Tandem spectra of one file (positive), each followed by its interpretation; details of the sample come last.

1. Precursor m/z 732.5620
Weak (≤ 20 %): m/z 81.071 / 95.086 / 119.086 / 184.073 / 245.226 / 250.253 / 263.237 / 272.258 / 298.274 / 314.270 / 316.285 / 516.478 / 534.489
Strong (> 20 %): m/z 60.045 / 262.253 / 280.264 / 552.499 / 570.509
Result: Likely formula C40H77NO10 ([M+H]+, ion C40H78NO10+). Likely class: Sphingolipids. RT 470 s.
Fragment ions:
- m/z 60.045 C2H6NO+
- m/z 184.073 C9H12O4+•
- m/z 245.226 C18H29+
- m/z 262.253 C18H32N+
- m/z 263.237 C18H31O+
- m/z 280.264 C18H34NO+
- m/z 298.274 C18H36NO2+
- m/z 314.270 C18H36NO3+
- m/z 534.489 C34H64NO3+
- m/z 552.499 C34H66NO4+
- m/z 570.509 C34H68NO5+

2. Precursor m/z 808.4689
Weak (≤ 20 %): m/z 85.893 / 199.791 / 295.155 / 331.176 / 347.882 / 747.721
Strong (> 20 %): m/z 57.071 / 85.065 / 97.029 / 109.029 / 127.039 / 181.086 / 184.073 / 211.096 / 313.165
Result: Likely formula C39H66O16 ([M+NH4]+, ion C39H70NO16+). Likely class: Saccharolipids. RT 469 s.
Fragment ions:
- m/z 57.071 C4H9+
- m/z 85.065 C5H9O+
- m/z 97.029 C5H5O2+
- m/z 109.029 C6H5O2+
- m/z 127.039 C6H7O3+
- m/z 181.086 C10H13O3+
- m/z 184.073 C9H12O4+•
- m/z 211.096 C11H15O4+
- m/z 295.155 C16H23O5+
- m/z 313.165 C16H25O6+
- m/z 331.176 C16H27O7+

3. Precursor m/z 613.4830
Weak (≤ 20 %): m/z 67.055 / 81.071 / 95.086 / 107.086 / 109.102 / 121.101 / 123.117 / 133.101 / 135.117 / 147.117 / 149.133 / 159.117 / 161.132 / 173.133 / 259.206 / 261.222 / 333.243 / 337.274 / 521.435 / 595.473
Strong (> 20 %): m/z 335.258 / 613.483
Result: The ion is C39H65O5+. Likely class: Glycerolipids. RT 466 s.
Fragment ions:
- m/z 67.055 C5H7+
- m/z 81.071 C6H9+
- m/z 95.086 C7H11+
- m/z 107.086 C8H11+
- m/z 109.102 C8H13+
- m/z 121.101 C9H13+
- m/z 123.117 C9H15+
- m/z 133.101 C10H13+
- m/z 135.117 C10H15+
- m/z 147.117 C11H15+
- m/z 149.133 C11H17+
- m/z 159.117 C12H15+
- m/z 161.132 C12H17+
- m/z 173.133 C13H17+
- m/z 259.206 C18H27O+
- m/z 261.222 C18H29O+
- m/z 333.243 C21H33O3+
- m/z 335.258 C21H35O3+
- m/z 337.274 C21H37O3+
- m/z 521.435 C36H57O2+ (C3H8O3 lost)
- m/z 595.473 C39H63O4+ (H2O lost)
- m/z 613.483 C39H65O5+ (precursor)

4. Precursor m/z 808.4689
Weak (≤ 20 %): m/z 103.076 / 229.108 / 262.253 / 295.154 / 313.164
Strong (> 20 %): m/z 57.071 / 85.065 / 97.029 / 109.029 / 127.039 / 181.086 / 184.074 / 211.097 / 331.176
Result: Likely formula C39H66O16 ([M+NH4]+, ion C39H70NO16+). Likely class: Saccharolipids. RT 468 s.
Fragment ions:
- m/z 57.071 C4H9+
- m/z 85.065 C5H9O+
- m/z 97.029 C5H5O2+
- m/z 103.076 C5H11O2+
- m/z 109.029 C6H5O2+
- m/z 127.039 C6H7O3+
- m/z 181.086 C10H13O3+
- m/z 184.074 C9H12O4+•
- m/z 211.097 C11H15O4+
- m/z 262.253 C18H32N+
- m/z 295.154 C16H23O5+
- m/z 331.176 C16H27O7+

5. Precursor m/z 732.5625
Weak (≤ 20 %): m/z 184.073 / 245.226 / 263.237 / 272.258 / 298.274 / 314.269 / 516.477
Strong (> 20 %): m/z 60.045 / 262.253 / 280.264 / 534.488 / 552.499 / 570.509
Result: Likely formula C40H77NO10 ([M+H]+, ion C40H78NO10+). Likely class: Sphingolipids. RT 467 s.
Fragment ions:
- m/z 60.045 C2H6NO+
- m/z 184.073 C9H12O4+•
- m/z 245.226 C18H29+
- m/z 262.253 C18H32N+
- m/z 263.237 C18H31O+
- m/z 272.258 C16H34NO2+
- m/z 280.264 C18H34NO+
- m/z 298.274 C18H36NO2+
- m/z 534.488 C34H64NO3+
- m/z 552.499 C34H66NO4+
- m/z 570.509 C34H68NO5+

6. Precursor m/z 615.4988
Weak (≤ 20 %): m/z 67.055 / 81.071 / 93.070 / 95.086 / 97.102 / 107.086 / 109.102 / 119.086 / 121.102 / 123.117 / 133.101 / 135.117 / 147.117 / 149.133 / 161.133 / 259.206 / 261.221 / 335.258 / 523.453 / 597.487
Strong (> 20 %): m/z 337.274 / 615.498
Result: Likely formula C39H66O5 ([M+H]+, ion C39H67O5+). RT 471 s.
Fragment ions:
- m/z 67.055 C5H7+
- m/z 81.071 C6H9+
- m/z 93.070 C7H9+
- m/z 95.086 C7H11+
- m/z 97.102 C7H13+
- m/z 107.086 C8H11+
- m/z 109.102 C8H13+
- m/z 119.086 C9H11+
- m/z 121.102 C9H13+
- m/z 123.117 C9H15+
- m/z 133.101 C10H13+
- m/z 135.117 C10H15+
- m/z 147.117 C11H15+
- m/z 149.133 C11H17+
- m/z 161.133 C12H17+
- m/z 259.206 C18H27O+
- m/z 261.221 C18H29O+
- m/z 335.258 C21H35O3+
- m/z 337.274 C21H37O3+
- m/z 523.453 C36H59O2+ (C3H8O3 lost)
- m/z 615.498 C39H67O5+ (precursor)

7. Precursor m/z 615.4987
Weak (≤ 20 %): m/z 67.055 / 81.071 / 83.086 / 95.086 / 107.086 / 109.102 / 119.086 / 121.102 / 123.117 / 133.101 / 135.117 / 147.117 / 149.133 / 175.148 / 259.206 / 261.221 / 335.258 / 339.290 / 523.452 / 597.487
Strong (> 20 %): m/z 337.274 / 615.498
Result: Likely formula C39H66O5 ([M+H]+, ion C39H67O5+). Likely class: Glycerolipids. RT 470 s.
Fragment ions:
- m/z 67.055 C5H7+
- m/z 81.071 C6H9+
- m/z 83.086 C6H11+
- m/z 95.086 C7H11+
- m/z 107.086 C8H11+
- m/z 109.102 C8H13+
- m/z 119.086 C9H11+
- m/z 121.102 C9H13+
- m/z 123.117 C9H15+
- m/z 133.101 C10H13+
- m/z 135.117 C10H15+
- m/z 147.117 C11H15+
- m/z 149.133 C11H17+
- m/z 175.148 C13H19+
- m/z 259.206 C18H27O+
- m/z 261.221 C18H29O+
- m/z 335.258 C21H35O3+
- m/z 337.274 C21H37O3+
- m/z 339.290 C21H39O3+
- m/z 523.452 C36H59O2+ (C3H8O3 lost)
- m/z 597.487 C39H65O4+ (H2O lost)
- m/z 615.498 C39H67O5+ (precursor)

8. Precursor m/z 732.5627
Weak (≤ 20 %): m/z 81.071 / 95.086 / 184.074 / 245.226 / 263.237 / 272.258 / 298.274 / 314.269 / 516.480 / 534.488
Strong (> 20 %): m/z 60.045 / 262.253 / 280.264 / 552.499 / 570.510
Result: Likely formula C40H77NO10 ([M+H]+, ion C40H78NO10+). Likely class: Sphingolipids. RT 468 s.
Fragment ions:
- m/z 60.045 C2H6NO+
- m/z 184.074 C9H12O4+•
- m/z 245.226 C18H29+
- m/z 262.253 C18H32N+
- m/z 263.237 C18H31O+
- m/z 272.258 C16H34NO2+
- m/z 280.264 C18H34NO+
- m/z 298.274 C18H36NO2+
- m/z 314.269 C18H36NO3+
- m/z 534.488 C34H64NO3+
- m/z 552.499 C34H66NO4+
- m/z 570.510 C34H68NO5+

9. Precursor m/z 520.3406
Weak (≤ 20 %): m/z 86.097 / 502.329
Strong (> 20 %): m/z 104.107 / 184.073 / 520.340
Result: lysophosphatidylcholine; LPC 18:2; C26H50NO7P; [M+H]+. Double-bond position and branching are not determined. RT 473 s.
Fragment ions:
- m/z 86.097 C5H12N+
- m/z 104.107 C5H14NO+
- m/z 184.073 C5H15NO4P+
- m/z 502.329 C26H49NO6P+ (H2O lost)
- m/z 520.340 C26H51NO7P+ (precursor)

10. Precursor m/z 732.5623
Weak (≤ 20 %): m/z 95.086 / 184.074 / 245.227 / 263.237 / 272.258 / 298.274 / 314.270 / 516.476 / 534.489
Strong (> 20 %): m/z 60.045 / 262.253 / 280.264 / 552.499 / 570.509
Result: Likely formula C40H77NO10 ([M+H]+, ion C40H78NO10+). Likely class: Sphingolipids. RT 469 s.
Fragment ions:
- m/z 60.045 C2H6NO+
- m/z 184.074 C9H12O4+•
- m/z 245.227 C18H29+
- m/z 262.253 C18H32N+
- m/z 263.237 C18H31O+
- m/z 272.258 C16H34NO2+
- m/z 280.264 C18H34NO+
- m/z 298.274 C18H36NO2+
- m/z 534.489 C34H64NO3+
- m/z 552.499 C34H66NO4+
- m/z 570.509 C34H68NO5+

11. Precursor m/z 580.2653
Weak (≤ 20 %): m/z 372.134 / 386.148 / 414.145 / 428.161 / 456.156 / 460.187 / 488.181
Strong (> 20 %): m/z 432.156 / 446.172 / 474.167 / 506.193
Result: Not annotated. RT 473 s.

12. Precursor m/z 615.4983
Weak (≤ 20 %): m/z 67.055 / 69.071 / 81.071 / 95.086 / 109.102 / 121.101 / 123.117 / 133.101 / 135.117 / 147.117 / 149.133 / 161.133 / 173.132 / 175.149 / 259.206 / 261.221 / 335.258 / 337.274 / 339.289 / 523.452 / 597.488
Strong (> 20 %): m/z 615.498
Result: Likely formula C39H66O5 ([M+H]+, ion C39H67O5+). RT 468 s.
Fragment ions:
- m/z 67.055 C5H7+
- m/z 69.071 C5H9+
- m/z 81.071 C6H9+
- m/z 95.086 C7H11+
- m/z 109.102 C8H13+
- m/z 121.101 C9H13+
- m/z 123.117 C9H15+
- m/z 133.101 C10H13+
- m/z 135.117 C10H15+
- m/z 147.117 C11H15+
- m/z 149.133 C11H17+
- m/z 161.133 C12H17+
- m/z 173.132 C13H17+
- m/z 175.149 C13H19+
- m/z 259.206 C18H27O+
- m/z 261.221 C18H29O+
- m/z 335.258 C21H35O3+
- m/z 337.274 C21H37O3+
- m/z 339.289 C21H39O3+
- m/z 523.452 C36H59O2+ (C3H8O3 lost)
- m/z 597.488 C39H65O4+ (H2O lost)
- m/z 615.498 C39H67O5+ (precursor)

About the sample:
Organism or sample type: Eryngium yuccifolium
Mass spectrometer: Orbitrap Fusion
Sample: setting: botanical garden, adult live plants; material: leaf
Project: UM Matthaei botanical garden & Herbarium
Tags: Plant peptides
